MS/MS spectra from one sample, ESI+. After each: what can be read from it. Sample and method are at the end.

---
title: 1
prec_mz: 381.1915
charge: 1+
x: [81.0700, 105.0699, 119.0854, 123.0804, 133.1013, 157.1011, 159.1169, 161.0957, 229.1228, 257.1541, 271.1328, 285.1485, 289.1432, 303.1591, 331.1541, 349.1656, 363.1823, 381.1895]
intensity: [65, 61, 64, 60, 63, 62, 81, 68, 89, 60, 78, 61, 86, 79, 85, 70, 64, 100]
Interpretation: Ion C20H29O7+, likely [M+H]+ of C20H28O7; structure open. Retention time: 8.5 min.
Fragment ions: 381.1895 precursor; 349.1656 C19H25O6+; 331.1541 C19H23O5+; 303.1591 C18H23O4+; 289.1432 C17H21O4+; 285.1485 C18H21O3+; 271.1328 C17H19O3+; 257.1541 C17H21O2+; 229.1228 C15H17O2+; 161.0957 C11H13O+; 159.1169 C12H15+; 157.1011 C12H13+; 133.1013 C10H13+; 123.0804 C8H11O+; 119.0854 C9H11+; 105.0699 C8H9+; 81.0700 C6H9+

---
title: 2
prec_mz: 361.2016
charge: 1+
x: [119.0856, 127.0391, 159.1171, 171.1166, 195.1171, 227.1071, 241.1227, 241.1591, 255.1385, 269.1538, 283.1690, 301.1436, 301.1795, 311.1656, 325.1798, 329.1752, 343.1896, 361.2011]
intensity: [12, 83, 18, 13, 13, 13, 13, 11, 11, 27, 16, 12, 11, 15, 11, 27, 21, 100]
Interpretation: The ion is C21H29O5+. Retention time: 8.5 min.
Fragment ions: 361.2011 precursor; 343.1896 C21H27O4+; 329.1752 C20H25O4+; 325.1798 C21H25O3+; 311.1656 C20H23O3+; 301.1795 C19H25O3+; 301.1436 C18H21O4+; 283.1690 C19H23O2+; 269.1538 C18H21O2+; 255.1385 C17H19O2+; 241.1591 C17H21O+; 241.1227 C16H17O2+; 227.1071 C15H15O2+; 195.1171 C15H15+; 171.1166 C13H15+; 159.1171 C12H15+; 127.0391 C6H7O3+; 119.0856 C9H11+

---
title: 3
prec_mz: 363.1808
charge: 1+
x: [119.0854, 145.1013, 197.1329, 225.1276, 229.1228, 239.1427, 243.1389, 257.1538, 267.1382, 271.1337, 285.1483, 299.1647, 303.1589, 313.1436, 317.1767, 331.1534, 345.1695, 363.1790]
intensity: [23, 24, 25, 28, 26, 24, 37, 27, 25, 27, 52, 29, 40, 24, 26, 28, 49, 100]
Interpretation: The ion is C20H27O6+. Retention time: 8.5 min.
Fragment ions: 363.1790 precursor; 345.1695 C20H25O5+; 331.1534 C19H23O5+; 313.1436 C19H21O4+; 303.1589 C18H23O4+; 299.1647 C19H23O3+; 285.1483 C18H21O3+; 271.1337 C17H19O3+; 267.1382 C18H19O2+; 257.1538 C17H21O2+; 243.1389 C16H19O2+; 239.1427 C17H19O+; 229.1228 C15H17O2+; 225.1276 C16H17O+; 197.1329 C15H17+; 145.1013 C11H13+; 119.0854 C9H11+

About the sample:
Source given for the study: environmental samples
Mass spectrometer: Q Exactive
Material: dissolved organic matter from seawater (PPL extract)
Extract: solid phase extraction (PPL), methanol
Method: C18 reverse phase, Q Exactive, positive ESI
Title: Lab ETNP 2017 and 2018
Accession: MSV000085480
